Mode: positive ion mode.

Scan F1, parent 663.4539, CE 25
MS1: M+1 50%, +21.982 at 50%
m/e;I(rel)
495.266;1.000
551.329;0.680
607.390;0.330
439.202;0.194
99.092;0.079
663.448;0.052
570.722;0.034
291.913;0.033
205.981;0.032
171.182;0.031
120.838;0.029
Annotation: Unknown. tR 13.2 min.

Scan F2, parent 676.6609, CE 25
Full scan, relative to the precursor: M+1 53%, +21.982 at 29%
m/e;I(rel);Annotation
280.264;1.000;C18H34NO+
658.650;0.648;
298.273;0.200;
308.295;0.140;
263.238;0.107;C18H31O+
396.421;0.104;C26H54NO+
111.092;0.099;
97.102;0.097;C7H13+
82.998;0.095;
262.254;0.093;C18H32N+
95.086;0.089;C7H11+
88.992;0.079;
Annotation: C44H86NO3+; most likely C44H85NO3 as [M+H]+. No structure assigned. tR 13.4 min.

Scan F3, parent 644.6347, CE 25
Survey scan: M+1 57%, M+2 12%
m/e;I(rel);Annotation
264.269;1.000;
278.284;0.240;
282.279;0.165;
252.269;0.103;C17H34N+
644.633;0.064;C43H82NO2+ (precursor)
89.060;0.040;
250.253;0.028;
296.294;0.027;
133.086;0.026;
626.623;0.024;
278.312;0.021;
266.285;0.015;
614.620;0.014;
95.086;0.012;
Annotation: [M+H-H2O]+ of Cer 18:1;O2/25:1, C43H83NO3 (rule-based lipid annotation). tR 13.5 min.

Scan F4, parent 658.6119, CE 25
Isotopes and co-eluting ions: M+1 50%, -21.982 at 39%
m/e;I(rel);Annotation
658.611;1.000;C41H81NNaO3+ (precursor)
89.061;0.027;
133.087;0.022;
118.046;0.009;
109.102;0.009;C8H13+
253.059;0.008;
177.898;0.007;
Annotation: [M+Na]+ of Cer 41:1;O2, C41H81NO3. Another ion of the same compound would help confirm this. tR 13.5 min.

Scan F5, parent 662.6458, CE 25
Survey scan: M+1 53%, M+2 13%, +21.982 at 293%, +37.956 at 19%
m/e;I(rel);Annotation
264.268;1.000;
278.284;0.323;
495.263;0.145;
282.280;0.136;C18H36NO+
644.627;0.132;
551.324;0.081;
252.267;0.079;
606.009;0.062;
439.207;0.059;
594.605;0.059;
246.276;0.056;
262.253;0.056;
659.195;0.055;
250.251;0.054;
Annotation: ceramide; Cer 43:2;O2; C43H83NO3; [M+H]+. tR 13.5 min.

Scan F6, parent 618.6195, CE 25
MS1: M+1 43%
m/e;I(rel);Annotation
264.269;1.000;
250.253;0.188;
282.279;0.165;C18H36NO+
252.269;0.096;C17H34N+
618.620;0.078;C41H80NO2+ (precursor)
600.606;0.032;
278.283;0.028;
268.263;0.021;
238.252;0.018;
354.373;0.016;
588.606;0.013;
81.070;0.012;
95.086;0.010;
Annotation: Head-group and chain ions give ceramide: Cer 18:1;O2/23:0, C41H81NO3, [M+H-H2O]+. tR 13.5 min.

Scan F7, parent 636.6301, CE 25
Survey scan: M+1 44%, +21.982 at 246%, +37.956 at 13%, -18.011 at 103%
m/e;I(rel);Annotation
264.269;1.000;
250.253;0.203;C17H32N+
282.279;0.141;
252.268;0.091;
618.619;0.089;
600.607;0.042;
278.285;0.033;
268.264;0.029;
250.277;0.026;
238.253;0.015;
459.749;0.014;
555.399;0.014;
81.070;0.014;
228.197;0.013;
Annotation: Fragments are those of a ceramide. Mass fits Cer 18:1;O2/23:0, C41H81NO3, as [M+H]+. tR 13.5 min.

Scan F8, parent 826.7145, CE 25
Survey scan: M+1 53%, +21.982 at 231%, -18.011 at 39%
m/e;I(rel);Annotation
264.269;1.000;
278.285;0.490;C19H36N+
282.278;0.136;
808.707;0.124;C49H94NO7+ (loss of H2O)
646.651;0.115;C43H84NO2+
628.638;0.095;
252.268;0.069;
266.285;0.064;C18H36N+
184.073;0.062;
296.295;0.048;
264.298;0.046;
630.655;0.035;
304.226;0.032;
262.772;0.025;
Annotation: Lipid: HexCer 43:1;O2 (C49H95NO8, [M+H]+). tR 13.5 min.

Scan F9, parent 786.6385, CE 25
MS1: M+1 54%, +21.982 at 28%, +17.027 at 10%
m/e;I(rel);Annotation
184.074;1.000;C5H15NO4P+
395.351;0.571;
392.291;0.126;
86.097;0.063;C5H12N+
339.291;0.059;C21H39O3+
423.384;0.058;C27H51O3+
83.086;0.058;C6H11+
95.086;0.054;C7H11+
81.070;0.045;C6H9+
263.946;0.037;
340.289;0.035;
188.970;0.034;
281.012;0.034;
97.101;0.033;
Annotation: Ion formula C45H89NO7P+; adduct and structure open. Likely class: Glycerophospholipids. tR 13.6 min.

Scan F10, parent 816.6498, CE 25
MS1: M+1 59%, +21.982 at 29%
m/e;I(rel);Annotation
184.074;1.000;C5H15NO4P+
675.630;0.507;C44H83O4+
580.136;0.146;
81.070;0.090;C6H9+
185.076;0.075;
86.097;0.070;C5H12N+
97.102;0.062;C7H13+
278.039;0.047;
Annotation: Formula only (level 4): ion C46H91NO8P+; adduct uncertain. tR 13.6 min.

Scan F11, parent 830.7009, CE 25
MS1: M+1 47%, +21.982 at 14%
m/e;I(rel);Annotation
184.073;1.000;C5H15NO4P+
86.097;0.037;
125.000;0.023;
167.980;0.014;
648.927;0.013;
93.085;0.012;
359.774;0.011;
398.243;0.011;
Annotation: [M+H]+ of PC O-40:1, C48H96NO7P (rule-based lipid annotation). tR 13.7 min.

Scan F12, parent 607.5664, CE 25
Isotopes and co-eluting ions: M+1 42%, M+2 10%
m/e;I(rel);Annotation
607.566;1.000;C39H75O4+ (precursor)
95.086;0.294;C7H11+
85.102;0.228;C6H13+
109.102;0.193;C8H13+
97.102;0.191;C7H13+
81.071;0.190;C6H9+
83.086;0.151;C6H11+
123.117;0.117;C9H15+
267.268;0.098;
111.117;0.087;C8H15+
495.266;0.083;
137.133;0.061;C10H17+
439.204;0.036;
99.117;0.028;C7H15+
Annotation: Ion formula C39H75O4+; adduct and structure open. Likely class: Glycerolipids. tR 13.7 min.

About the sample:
Mass spectrometer: Thermo Q Exactive Orbitrap
Method: positive ion mode
Run type: pooled QC
Sample metadata: material: Renal cancer cells (RCC4); chromatography: Reversed phase; ACQUITY UPLC CSH C18 (150 x 2.1mm,1.7um); sample source: Renal cancer cells (RCC4) Factor Value[Ion
Data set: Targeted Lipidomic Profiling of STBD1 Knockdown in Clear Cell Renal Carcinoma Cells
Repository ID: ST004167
